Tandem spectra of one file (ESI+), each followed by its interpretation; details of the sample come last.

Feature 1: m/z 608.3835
608.3829 <25> "C26H58NO14+ precursor", 592.9845 <5>, 592.3644 <7>, 591.7750 <5>, 591.3535 <49>, 553.0219 <5>, 527.7657 <12>, 515.8735 <13>, 506.7784 <5>, 497.7815 <5>, 471.2269 <5>, 470.9779 <9>, 463.8980 <5>, 415.2477 <6>, 265.1694 <7>, 177.1105 <6>, 175.0956 <5> "C8H15O4+", 141.0780 <7>, 136.1040 <5>, 133.0859 <100> "C6H13O3+ from *CCOCCOCCO", 132.0721 <8>, 131.0695 <14> "C6H11O3+", 117.0922 <6>, 90.0612 <10>, 89.0600 <83> "C4H9O2+ from *CCOCCO", 87.0434 <38> "C4H7O2+", 70.0657 <14>
ID: C26H54O14, seen as [M+NH4]+; assigned to HO-PEG13-OH, OCCOCCOCCOCCOCCOCCOCCOCCOCCOCCOCCOCCOCCO. Likely class: Organooxygen compounds. Confidence 1.00. RT = 11.9 min.
Structure candidates for C26H54O14 [M+NH4]+, most likely first: HO-PEG13-OH, OCCOCCOCCOCCOCCOCCOCCOCCOCCOCCOCCOCCOCCO (1.00) | not listed (0.00)

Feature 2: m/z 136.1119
136.1116 <100> "C9H14N+ precursor", 122.1367 <1>, 122.0956 <11> "C8H12N+ loss of CH2", 122.0846 <9>, 121.1493 <3>, 121.1276 <2>, 121.0892 <29> "C8H11N+•", 120.0848 <4>, 108.0804 <6> "C7H10N+ loss of C2H4", 107.0746 <5>, 107.0586 <6>, 100.9208 <1>, 93.0582 <4> "C6H7N+•", 80.0618 <6>, 67.0547 <11> "C5H7+ loss of C4H7N"
ID: Composition C9H14N+; not identified further. Confidence 0.99. RT = 19.7 min

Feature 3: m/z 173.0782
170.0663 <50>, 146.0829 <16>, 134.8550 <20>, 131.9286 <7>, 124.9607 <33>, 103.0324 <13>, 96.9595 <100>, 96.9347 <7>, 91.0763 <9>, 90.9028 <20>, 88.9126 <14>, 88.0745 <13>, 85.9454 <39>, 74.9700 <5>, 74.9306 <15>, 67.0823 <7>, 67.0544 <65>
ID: Not annotated. RT = 11.6 min

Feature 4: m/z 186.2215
186.2219 <100> "C12H28N+ precursor", 147.0774 <7>, 133.0288 <34>, 130.8740 <4>, 130.1585 <77> "C8H20N+ loss of C4H8", 125.0944 <10>, 119.0857 <15>, 100.9559 <38>, 98.9609 <20>, 98.9153 <13>, 74.0958 <52> "C4H12N+ loss of C8H16", 69.0698 <18> "C5H9+ loss of C7H19N", 60.9373 <17>
ID: Composition C12H28N+; not identified further. Likely class: Organonitrogen compounds. Confidence 0.97. RT = 16.5 min

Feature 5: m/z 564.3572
548.3320 <18>, 547.3320 <41> "C24H51O13+ loss of NH3", 515.5672 <7>, 485.9234 <8>, 459.2723 <5>, 405.1877 <5>, 389.2078 <4>, 385.2660 <7>, 373.9261 <9>, 366.4522 <8>, 353.2166 <7>, 327.1996 <12>, 316.1145 <6>, 309.1879 <7>, 221.1364 <8>, 178.1195 <8>, 177.1127 <46> "C8H17O4+", 175.1125 <9> "C12H15O+", 175.0962 <13> "C8H15O4+", 171.1495 <4>, 136.0609 <4>, 134.0898 <9>, 133.0852 <48> "C6H13O3+", 131.0704 <15> "C6H11O3+", 89.0596 <100> "C4H9O2+", 87.0428 <22>, 86.0938 <8>, 73.0276 <7>
ID: C24H50O13, [M+NH4]+: dodecaethylene glycol or an isomer (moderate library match). C(COCCO)OCCOCCOCCOCCOCCOCCOCCOCCOCCOCCO. Belongs to Organooxygen compounds. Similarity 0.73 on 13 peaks. RT = 11.7 min

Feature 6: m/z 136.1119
136.1117 <100> "C9H14N+ precursor", 122.0821 <18>, 121.1199 <5>, 121.0878 <73> "C8H11N+•", 107.0613 <9>, 106.0651 <7> "C7H8N+ loss of C2H6", 96.0799 <9> "C6H10N+ loss of C3H4", 95.0727 <6>, 93.0698 <17> "C7H9+ loss of C2H5N", 82.0645 <18> "C5H8N+ loss of C4H6", 67.0552 <36>, 60.9521 <6>
ID: Composition C9H14N+; not identified further. Confidence 1.00. RT = 20.2 min

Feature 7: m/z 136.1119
136.1133 <32> "C9H14N+ precursor", 129.8328 <11>, 121.1199 <5>, 121.0890 <54> "C8H11N+•", 120.0804 <34> "C8H10N+ loss of CH4", 107.0729 <28> "C7H9N+•", 97.9787 <6>, 97.9530 <74>, 96.1242 <8>, 96.0816 <100> "C6H10N+ loss of C3H4", 95.0576 <45>, 93.0433 <24>, 82.0515 <7>, 81.9343 <45>, 72.9341 <31>, 68.0496 <38> "C4H6N+ loss of C5H8"
ID: Composition C9H14N+; not identified further. Confidence 0.95. RT = 10.2 min

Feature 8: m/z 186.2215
186.2176 <12>, 130.1584 <100> "C8H20N+ loss of C4H8", 127.0893 <4>, 114.9701 <25>, 104.0495 <14>, 100.9557 <8>, 96.9600 <34>, 85.9386 <11>, 60.9356 <8>
ID: Composition C12H28N+; not identified further. Likely class: Organonitrogen compounds. Confidence 0.99. RT = 14.5 min

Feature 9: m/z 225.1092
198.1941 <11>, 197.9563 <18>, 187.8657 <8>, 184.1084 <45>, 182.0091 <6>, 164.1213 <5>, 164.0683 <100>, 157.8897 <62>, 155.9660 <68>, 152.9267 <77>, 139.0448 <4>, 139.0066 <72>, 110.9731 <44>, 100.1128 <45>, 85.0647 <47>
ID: Unassigned. RT = 8.5 min

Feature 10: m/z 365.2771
365.2769 <46> "C19H38N2NaO3+ precursor", 308.2749 <9>, 307.2714 <100> "C17H36N2NaO+ loss of C2H2O2", 263.2165 <12>, 262.2142 <54> "C15H29NNaO+ loss of C4H9NO2", 241.2347 <7>, 240.2324 <42> "C15H30NO+ loss of C4H8NNaO2", 126.0525 <71> "C4H9NNaO2+", 89.0582 <4>, 81.0679 <4>
ID: Lauramidopropyl betaine, CCCCCCCCCCCC(=O)NCCC[N+](C)(C)CC(=O)[O-] or a close isomer (C19H38N2O3, [M+Na]+). Confidence 0.91. RT = 17.4 min.
Structure candidates for C19H38N2O3 [M+Na]+, most likely first: Lauramidopropyl betaine, CCCCCCCCCCCC(=O)NCCC[N+](C)(C)CC(=O)[O-] (0.91) | not listed (0.09)

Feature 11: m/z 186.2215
186.2214 <100> "C12H28N+ precursor", 131.1618 <7>, 130.1588 <80> "C8H20N+ loss of C4H8", 81.0687 <4>, 75.0998 <5>, 74.0967 <52> "C4H12N+ loss of C8H16"
ID: Composition C12H28N+; not identified further. Likely class: Organonitrogen compounds. Confidence 0.99. RT = 12.5 min

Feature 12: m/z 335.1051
335.1051 <100> "C16H19N2O4S+ precursor", 290.1028 <7>, 289.1000 <30> "C15H17N2O2S+ loss of CH2O2", 257.1687 <1>, 245.1082 <2>, 243.0923 <2>, 243.0723 <2>, 216.1283 <3>, 189.0491 <2>, 185.0705 <1>, 177.0737 <3>, 176.0706 <13> "C10H10NO2+ loss of C6H9NO2S", 174.0580 <4> "C7H12NO2S+ loss of C9H7NO2", 173.0495 <3>, 160.0953 <2>, 160.0418 <12> "C6H10NO2S+ loss of C10H9NO2", 159.0917 <10> "C10H11N2+ loss of C6H8O4S", 154.0317 <2>, 144.0283 <1>, 142.0322 <1>, 129.0546 <1>, 128.0527 <20> "C6H10NS+", 127.0431 <1>, 126.0364 <1>, 115.0399 <1>, 114.0376 <3>, 100.0389 <5> "C4H6NO2+", 91.0541 <10>, 82.0417 <1>, 81.0443 <3>, 74.0069 <2>, 72.9984 <2>, 70.0659 <2>, 65.0384 <2>
ID: Formula C16H18N2O4S, ion [M+H]+. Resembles Penicillin G (CC1(C)SC2C(NC(=O)Cc3ccccc3)C(=O)N2C1C(=O)O) but not peak for peak; possibly an isomer. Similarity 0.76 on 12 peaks. RT = 10.5 min

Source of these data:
Organism: Homo sapiens
MS platform: 6540 Q-TOF LC/MS
Material: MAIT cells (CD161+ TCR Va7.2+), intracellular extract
Time: 16 h
Treatment: unstimulated control
Project: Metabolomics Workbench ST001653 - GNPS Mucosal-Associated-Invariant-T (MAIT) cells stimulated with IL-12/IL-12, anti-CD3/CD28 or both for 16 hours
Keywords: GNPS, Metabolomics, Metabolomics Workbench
